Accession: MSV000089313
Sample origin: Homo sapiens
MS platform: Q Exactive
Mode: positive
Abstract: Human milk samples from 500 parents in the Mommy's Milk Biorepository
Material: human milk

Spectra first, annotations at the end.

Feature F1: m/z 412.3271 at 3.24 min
57.034 [16] "C3H5O+"
59.050 [100] "C3H7O+"
60.068 [6]
87.044 [8] "C4H7O2+"
89.060 [9] "C4H9O2+"
102.128 [12]
117.091 [22] "C6H13O2+"
175.133 [11] "C9H19O3+"
176.947 [7]
311.082 [7]
355.044 [12]
402.313 [8]
Feature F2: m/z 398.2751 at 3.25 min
59.050 [73] "C3H7O+"
60.053 [2]
103.075 [13] "C5H11O2+"
117.091 [5] "C6H13O2+"
131.070 [100] "C6H11O3+"
132.074 [5]
175.133 [2]
189.112 [3]
381.249 [3]
Feature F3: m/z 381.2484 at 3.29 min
57.034 [29] "C3H5O+"
59.050 [100] "C3H7O+"
60.053 [3]
81.070 [3]
97.065 [7] "C6H9O+"
99.080 [6] "C6H11O+"
100.014 [2]
101.096 [3]
103.039 [9] "C4H7O3+"
103.075 [10] "C5H11O2+"
115.075 [34] "C6H11O2+"
117.091 [20] "C6H13O2+"
131.070 [45] "C6H11O3+"
157.122 [7] "C9H17O2+"
159.114 [3]
175.133 [5] "C9H19O3+"
233.175 [3]
277.320 [3]
322.665 [3]
Feature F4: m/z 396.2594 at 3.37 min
59.050 [93] "C3H7O+"
60.053 [2]
85.065 [2]
85.934 [2]
91.891 [2]
97.065 [4]
103.075 [19] "C5H11O2+"
115.075 [8] "C6H11O2+"
122.880 [2]
131.070 [100] "C6H11O3+"
132.074 [8]
166.152 [3]
189.112 [5] "C9H17O4+"
269.983 [2]
273.334 [2]
293.874 [3]
Feature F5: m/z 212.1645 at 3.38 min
67.055 [41] "C5H7+ (C7H15NO2 lost)"
73.040 [54]
81.034 [47] "C5H5O+ (C7H17NO lost)"
81.070 [41] "C6H9+ (C6H13NO2 lost)"
82.945 [47]
83.086 [45] "C6H11+ (C6H11NO2 lost)"
88.076 [100] "C4H10NO+ (C8H12O lost)"
93.070 [71] "C7H9+ (C5H13NO2 lost)"
95.086 [72] "C7H11+ (C5H11NO2 lost)"
96.081 [73] "C6H10N+ (C6H12O2 lost)"
98.096 [39] "C6H12N+ (C6H10O2 lost)"
100.112 [51] "C6H14N+ (C6H8O2 lost)"
107.086 [46] "C8H11+ (C4H11NO2 lost)"
109.101 [43] "C8H13+ (C4H9NO2 lost)"
121.101 [47] "C9H13+ (C3H9NO2 lost)"
126.128 [60] "C8H16N+ (C4H6O2 lost)"
141.139 [74]
149.071 [56]
166.159 [45] "C11H20N+ (CH2O2 lost)"
167.154 [61]
195.077 [45]
212.165 [88] "C12H22NO2+ precursor"
Feature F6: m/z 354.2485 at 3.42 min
57.034 [2]
59.050 [51] "C3H7O+"
73.065 [6] "C4H9O+"
82.945 [2]
87.044 [100] "C4H7O2+"
88.047 [3]
90.977 [4]
99.882 [2]
117.091 [14] "C6H13O2+"
140.068 [2]
144.923 [2]
145.086 [5] "C7H13O3+"
175.133 [4]
203.128 [3]
204.206 [3]
337.223 [3]
Feature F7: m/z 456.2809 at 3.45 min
57.034 [5] "C3H5O+"
59.050 [96] "C3H7O+"
60.053 [4]
89.060 [6] "C4H9O2+"
90.957 [3]
103.075 [16] "C5H11O2+"
117.055 [8] "C5H9O3+"
131.070 [100] "C6H11O3+"
132.074 [5]
151.834 [4]
189.112 [4] "C9H17O4+"
279.990 [3]
343.038 [4]
351.991 [4]
Feature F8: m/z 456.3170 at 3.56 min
57.034 [2]
59.050 [90] "C3H7O+"
60.053 [3]
103.075 [15] "C5H11O2+"
117.091 [5] "C6H13O2+"
131.070 [100] "C6H11O3+"
132.074 [8]
175.133 [2]
189.112 [3]
Feature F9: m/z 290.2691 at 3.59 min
57.034 [26] "C3H5O+"
59.050 [8] "C3H7O+"
70.066 [3] "C4H8N+"
81.070 [3] "C6H9+"
88.076 [11] "C4H10NO+"
91.039 [2] "C3H7O3+ (C13H29N lost)"
91.121 [2]
91.892 [9]
95.086 [3] "C7H11+ (C9H25NO3 lost)"
102.091 [7] "C5H12NO+ (C11H24O2 lost)"
115.075 [3] "C6H11O2+ (C10H25NO lost)"
124.127 [2]
129.055 [23]
130.058 [2]
154.987 [2]
157.123 [4] "C9H17O2+ (C7H19NO lost)"
183.846 [2]
228.232 [48] "C14H30NO+ (C2H6O2 lost)"
229.236 [7]
272.258 [4] "C16H34NO2+ (H2O lost)"
273.147 [3]
290.269 [100] "C16H36NO3+ precursor"
Feature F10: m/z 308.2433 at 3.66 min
57.034 [100] "C3H5O+"
58.037 [3]
59.050 [26] "C3H7O+"
81.070 [6] "C6H9+"
97.065 [3]
99.080 [12] "C6H11O+"
101.096 [3]
115.075 [12] "C6H11O2+ (C9H23NO3 lost)"
117.091 [3]
157.122 [26] "C9H17O2+ (C6H17NO3 lost)"
158.126 [2]
291.217 [12] "C15H31O5+ (NH3 lost)"
292.221 [2]
Feature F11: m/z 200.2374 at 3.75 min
57.070 [1] "C4H9+ (C9H21N lost)"
58.066 [1] "C3H8N+ (C10H22 lost)"
60.081 [6] "C3H10N+ (C10H20 lost)"
67.055 [1]
74.097 [1] "C4H12N+ (C9H18 lost)"
81.070 [1]
86.097 [3] "C5H12N+ (C8H18 lost)"
95.049 [1]
115.979 [1]
123.055 [1]
128.143 [12] "C8H18N+ (C5H12 lost)"
128.951 [1]
131.974 [2]
138.054 [1]
141.139 [1]
142.142 [1]
154.086 [1]
170.178 [1]
182.081 [1]
182.117 [1]
184.134 [1]
200.237 [100] "C13H30N+ precursor"
Feature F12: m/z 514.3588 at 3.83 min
59.050 [81] "C3H7O+"
60.053 [3]
103.075 [17] "C5H11O2+"
117.091 [6] "C6H13O2+"
131.070 [100] "C6H11O3+"
132.074 [7]
175.133 [2]
189.112 [4]
Feature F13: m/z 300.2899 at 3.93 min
52.930 [6]
62.982 [8]
69.070 [6] "C5H9+"
74.097 [73] "C4H12N+"
83.985 [5]
89.060 [10]
91.891 [6]
104.101 [6]
158.838 [6]
233.113 [35]
287.184 [6]
300.290 [100] "C18H38NO2+ precursor"
Feature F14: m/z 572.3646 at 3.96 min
59.050 [96] "C3H7O+"
60.053 [4]
69.943 [3]
83.910 [3]
89.060 [3]
91.890 [3]
91.892 [4]
103.075 [21] "C5H11O2+"
117.055 [5] "C5H9O3+"
117.091 [5] "C6H13O2+"
131.070 [100] "C6H11O3+"
132.073 [8]
138.819 [3]
189.112 [7] "C9H17O4+"
197.054 [4]
217.184 [3]
233.113 [6]
Feature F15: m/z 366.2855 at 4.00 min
57.034 [100] "C3H5O+"
58.037 [4]
59.050 [27] "C3H7O+"
81.070 [6] "C6H9+"
97.065 [3]
99.081 [14] "C6H11O+"
101.096 [5] "C6H13O+"
115.075 [13] "C6H11O2+"
117.091 [5] "C6H13O2+"
157.122 [30] "C9H17O2+"
158.126 [3]
349.259 [7] "C18H37O6+ (NH3 lost)"
Feature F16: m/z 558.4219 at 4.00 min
57.034 [8] "C3H5O+"
59.050 [100] "C3H7O+"
60.053 [3]
115.075 [3]
117.091 [30] "C6H13O2+"
118.094 [2]
175.133 [11] "C9H19O3+"
233.175 [3]
Feature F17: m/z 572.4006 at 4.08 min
59.050 [84] "C3H7O+"
60.053 [3]
103.075 [15] "C5H11O2+"
117.091 [10] "C6H13O2+"
131.070 [100] "C6H11O3+"
132.074 [6]
175.133 [2]
189.112 [5] "C9H17O4+"
304.121 [2]
Feature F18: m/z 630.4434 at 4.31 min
59.050 [62] "C3H7O+"
91.891 [2]
103.075 [17] "C5H11O2+"
105.118 [2]
115.075 [3]
117.091 [10] "C6H13O2+"
131.070 [100] "C6H11O3+"
132.074 [9]
164.126 [2]
175.133 [4] "C9H19O3+"
189.112 [4]
219.159 [2]
264.840 [2]
426.071 [2]
Feature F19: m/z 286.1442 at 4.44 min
68.993 [5]
69.070 [7] "C5H9+"
81.070 [6] "C6H9+"
82.945 [5]
95.086 [5] "C7H11+ (C10H9NO3 lost)"
108.030 [6]
109.101 [6] "C8H13+ (C9H7NO3 lost)"
112.076 [6] "C6H10NO+ (C11H10O2 lost)"
119.085 [8] "C9H11+ (C8H9NO3 lost)"
135.044 [20] "C8H7O2+ (C9H13NO lost)"
136.895 [4]
140.045 [5]
140.934 [5]
201.055 [100] "C12H9O3+ (C5H11N lost)"
202.058 [9]
251.201 [8]
262.113 [5]
263.895 [5]
268.263 [11]
286.144 [81] "C17H20NO3+ precursor"
Feature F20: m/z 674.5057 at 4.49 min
57.034 [8] "C3H5O+"
59.050 [100] "C3H7O+"
60.053 [3]
115.075 [5] "C6H11O2+"
117.091 [41] "C6H13O2+"
118.094 [4]
175.133 [18] "C9H19O3+"
233.175 [4] "C12H25O4+"
Feature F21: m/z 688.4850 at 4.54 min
59.050 [76] "C3H7O+"
87.044 [3]
89.060 [5] "C4H9O2+"
91.892 [6]
103.075 [11] "C5H11O2+"
105.070 [3]
117.091 [11] "C6H13O2+"
131.070 [100] "C6H11O3+"
132.074 [5]
133.086 [5] "C6H13O3+"
175.133 [4] "C9H19O3+"
189.112 [6] "C9H17O4+"
264.086 [2]
341.116 [2]
363.078 [3]
388.438 [3]
442.733 [3]
Feature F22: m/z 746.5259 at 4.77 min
57.034 [4] "C3H5O+"
59.018 [3]
59.050 [100] "C3H7O+"
77.041 [4]
84.081 [4]
85.065 [4] "C5H9O+"
89.060 [4]
103.075 [16] "C5H11O2+"
117.091 [7] "C6H13O2+"
129.946 [3]
130.984 [4]
131.070 [58] "C6H11O3+"
132.074 [4]
165.944 [4]
175.122 [4]
184.074 [4]
234.153 [4]
249.021 [4]
322.224 [5]
381.242 [5] "C25H33O3+"
489.950 [5]
524.229 [4]
Feature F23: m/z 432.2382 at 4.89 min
88.978 [6]
90.977 [9]
95.049 [4]
99.044 [7] "C5H7O2+"
107.085 [3]
113.060 [13] "C6H9O2+"
119.086 [22] "C9H11+"
120.089 [3]
133.065 [100] "C9H9O+"
134.068 [8]
135.080 [5] "C9H11O+"
151.076 [2]
263.128 [7] "C15H19O4+ (C9H15NO2 lost)"
281.139 [9] "C15H21O5+ (C9H13NO lost)"
365.106 [5]
Feature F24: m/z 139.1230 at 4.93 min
70.065 [7] "C4H8N+ (C4H7N lost)"
72.081 [2] "C4H10N+ (C4H5N lost)"
73.040 [2]
74.097 [46] "C4H12N+ (C4H3N lost)"
81.034 [3]
82.065 [2]
94.065 [7] "C6H8N+ (C2H7N lost)"
95.086 [2]
96.081 [2] "C6H10N+ (C2H5N lost)"
97.065 [2]
97.076 [10] "C5H9N2+ (C3H6 lost)"
98.097 [10] "C6H12N+ (C2H3N lost)"
111.092 [8] "C6H11N2+ (C2H4 lost)"
111.968 [4]
112.967 [2]
113.964 [3]
114.089 [2]
116.972 [5]
121.040 [2]
121.076 [4]
122.060 [11]
139.123 [100] "C8H15N2+ precursor"
Feature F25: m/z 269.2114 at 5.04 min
57.070 [11] "C4H9+"
67.055 [19] "C5H7+"
69.070 [9] "C5H9+"
71.086 [100] "C5H11+ (C11H18O3 lost)"
79.054 [9] "C6H7+ (C10H22O3 lost)"
81.070 [9] "C6H9+ (C10H20O3 lost)"
91.892 [13]
93.070 [12] "C7H9+ (C9H20O3 lost)"
95.085 [12] "C7H11+ (C9H18O3 lost)"
99.081 [67] "C6H11O+ (C10H18O2 lost)"
107.086 [16] "C8H11+ (C8H18O3 lost)"
119.086 [11] "C9H11+ (C7H18O3 lost)"
132.987 [11]
133.101 [10] "C10H13+ (C6H16O3 lost)"
135.117 [43] "C10H15+ (C6H14O3 lost)"
137.096 [19] "C9H13O+ (C7H16O2 lost)"
139.112 [8] "C9H15O+ (C7H14O2 lost)"
153.127 [12] "C10H17O+ (C6H12O2 lost)"
159.117 [8]
233.190 [10] "C16H25O+ (2 H2O lost)"
251.200 [32] "C16H27O2+ (H2O lost)"
269.210 [10] "C16H29O3+ precursor"

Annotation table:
F1 (412.3271): Likely formula C20H42O7 ([M+NH4]+, ion C20H46NO7+). Class: Organooxygen compounds. Confidence 0.92.
Candidates for C20H42O7 [M+NH4]+, with the chance of each: CCOC(C)COC(C)COC(C)COC(C)COC(C)COC(C)CO: 46% | CCOCC(C)OCC(C)OCC(C)OCC(C)OCC(C)OCC(C)O: 27% | none of these: 27%
F2 (398.2751): Likely formula C18H36O8 ([M+NH4]+, ion C18H40NO8+). Class: Organooxygen compounds. Confidence 0.99.
Candidates for C18H36O8 [M+NH4]+, with the chance of each: CC(O)COC(C)COC(C)COC(C)COC(C)COC(C)C(=O)O (in silico): 20% | CC(O)COC(C)COC(C)COC(C)C(=O)OC(C)COC(C)CO: 3% | none of these: 77%
F3 (381.2484): Likely formula C18H36O8 ([M+H]+, ion C18H37O8+). Confidence 0.90.
Candidates for C18H36O8 [M+H]+, with the chance of each: CC(O)COC(C)COC(C)COC(C)COC(C)COC(C)C(=O)O (in silico): 18% | CC(O)COC(C)COC(C)COC(C)C(=O)OC(C)COC(C)CO: 5% | CC(O)COC(C)COC(C)COC(C)COC(C)COCCC(=O)O: 3% | none of these: 74%
F4 (396.2594): Likely formula C18H34O8 ([M+NH4]+, ion C18H38NO8+).
F5 (212.1645): Ion formula C12H22NO2+; adduct and structure open. Confidence 1.00.
F6 (354.2485): Likely formula C16H32O7 ([M+NH4]+, ion C16H36NO7+). Confidence 0.95.
Candidates for C16H32O7 [M+NH4]+, with the chance of each: CC(O)COC(C)COC(C)COC(C)COC(C)COC=O (in silico): 11% | CC(COC(C)COC(C)COC(C)COC(C)CO)OC=O (in silico): 5% | none of these: 84%
F7 (456.2809): Likely formula C20H38O10 ([M+NH4]+, ion C20H42NO10+). Confidence 0.93.
F8 (456.3170): Likely formula C21H42O9 ([M+NH4]+, ion C21H46NO9+). Class: Organooxygen compounds. Confidence 0.99.
Candidates for C21H42O9 [M+NH4]+, with the chance of each: CC(O)COC(C)COC(C)COC(C)COC(C)COC(C)COC(C)C(=O)O (in silico): 15% | CC(O)COC(C)COC(C)COC(C)COC(C)COC(C)COCCC(=O)O: 5% | none of these: 80%
F9 (290.2691): Ion formula C16H36NO3+; adduct and structure open.
F10 (308.2433): Likely formula C15H30O5 ([M+NH4]+, ion C15H34NO5+). Confidence 0.97.
Candidates for C15H30O5 [M+NH4]+, with the chance of each: C=CCOCC(C)OCC(C)OCC(C)OCC(C)O: 44% | 2-[2-[2-(2-prop-2-enoxypropoxy)propoxy]propoxy]propan-1-ol, C=CCOC(C)COC(C)COC(C)COC(C)CO: 9% | CC1COC(C)COC(C)COC(C)COC(C)CO1 (in silico): 3% | none of these: 44%
F11 (200.2374): Ion formula C13H30N+; adduct and structure open.
F12 (514.3588): Likely formula C24H48O10 ([M+NH4]+, ion C24H52NO10+). Confidence 0.98.
Candidates for C24H48O10 [M+NH4]+, with the chance of each: CC(O)COC(C)COC(C)COC(C)COC(C)COC(C)COC(C)COC(C)C(=O)O (in silico): 16% | CC(O)COC(C)COC(C)COC(C)C(=O)OC(C)COC(C)COC(C)COC(C)CO: 8% | CC(O)COC(C)COC(C)COC(C)COC(C)COC(C)COC(C)COCCC(=O)O: 4% | none of these: 72%
F13 (300.2899): Ion formula C18H38NO2+; adduct and structure open. Confidence 0.95.
F14 (572.3646): Likely formula C26H50O12 ([M+NH4]+, ion C26H54NO12+). Confidence 0.97.
F15 (366.2855): Likely formula C18H36O6 ([M+NH4]+, ion C18H40NO6+).
Candidates for C18H36O6 [M+NH4]+, with the chance of each: C=CCOCC(C)OCC(C)OCC(C)OCC(C)OCC(C)O: 38% | C=CCOC(C)COC(C)COC(C)COC(C)COC(C)CO: 17% | CC1COC(C)COC(C)COC(C)COC(C)COC(C)CO1: 16% | none of these: 29%
F16 (558.4219): C27H56O10, seen as [M+NH4]+; assigned to PPG (9), CC(O)COC(C)COC(C)COC(C)COC(C)COC(C)COC(C)COC(C)COC(C)CO. Class: Organooxygen compounds.
Candidates for C27H56O10 [M+NH4]+, with the chance of each: PPG (9), CC(O)COC(C)COC(C)COC(C)COC(C)COC(C)COC(C)COC(C)COC(C)CO: 97% | none of these: 3%
F17 (572.4006): Likely formula C27H54O11 ([M+NH4]+, ion C27H58NO11+).
Candidates for C27H54O11 [M+NH4]+, with the chance of each: CC(O)COC(C)COC(C)COC(C)COC(C)COC(C)COC(C)COC(C)COC(C)C(=O)O (in silico): 10% | CC(O)COC(C)COC(C)COC(C)C(=O)OC(C)COC(C)COC(C)COC(C)COC(C)CO: 8% | CC(O)COC(C)COC(C)COC(C)COC(C)COC(C)COC(C)COC(C)COCCC(=O)O: 7% | none of these: 75%
F18 (630.4434): Likely formula C30H60O12 ([M+NH4]+, ion C30H64NO12+).
Candidates for C30H60O12 [M+NH4]+, with the chance of each: CC(O)COC(C)COC(C)COC(C)COC(C)COC(C)COC(C)COC(C)COC(C)COC(C)C(=O)O (in silico): 11% | CC(O)COC(C)COC(C)COC(C)COC(C)COC(C)COC(C)COC(C)COC(C)COCCC(=O)O: 4% | none of these: 85%
F19 (286.1442): Ion formula C17H20NO3+; adduct and structure open.
F20 (674.5057): C33H68O12, seen as [M+NH4]+; assigned to PPG (11), CC(O)COC(C)COC(C)COC(C)COC(C)COC(C)COC(C)COC(C)COC(C)COC(C)COC(C)CO. Class: Organooxygen compounds. Confidence 0.94.
Candidates for C33H68O12 [M+NH4]+, with the chance of each: PPG (11), CC(O)COC(C)COC(C)COC(C)COC(C)COC(C)COC(C)COC(C)COC(C)COC(C)COC(C)CO: 94% | none of these: 6%
F21 (688.4850): Likely formula C33H66O13 ([M+NH4]+, ion C33H70NO13+). Class: Organooxygen compounds.
Candidates for C33H66O13 [M+NH4]+, with the chance of each: CC(O)COC(C)COC(C)COC(C)COC(C)COC(C)COC(C)COC(C)COC(C)COC(C)COC(C)C(=O)O (in silico): 10% | CC(O)COC(C)COC(C)COC(C)COC(C)COC(C)COC(C)COC(C)COC(C)COC(C)COCCC(=O)O: 8% | none of these: 82%
F22 (746.5259): Likely formula C36H72O14 ([M+NH4]+, ion C36H76NO14+).
Candidates for C36H72O14 [M+NH4]+, with the chance of each: CC(O)COC(C)COC(C)COC(C)COC(C)COC(C)COC(C)COC(C)COC(C)COC(C)COC(C)COCCC(=O)O: 15% | none of these: 85%
F23 (432.2382): Likely formula C24H30O6 ([M+NH4]+, ion C24H34NO6+). Class: Benzene and substituted derivatives.
Candidates for C24H30O6 [M+NH4]+, with the chance of each: Dimethyldibenzylidene sorbitol, Cc1ccc(C2OC3COC(c4ccc(C)c(C)c4)OC3C(C(O)CO)O2)cc1C: 22% | Cc1ccc(C2OCC(C(O)C(O)C3COC(c4ccc(C)c(C)c4)O3)O2)cc1C: 7% | CCc1ccc(C2OC3COC(c4ccc(CC)cc4)OC3C(C(O)CO)O2)cc1: 6% | Cc1cc(C)cc(C2OC3COC(c4cc(C)cc(C)c4)OC3C(C(O)CO)O2)c1: 5% | none of these: 60%
F24 (139.1230): Ion formula C8H15N2+; adduct and structure open. Confidence 0.91.
F25 (269.2114): Ion formula C16H29O3+; adduct and structure open. Confidence 0.97.
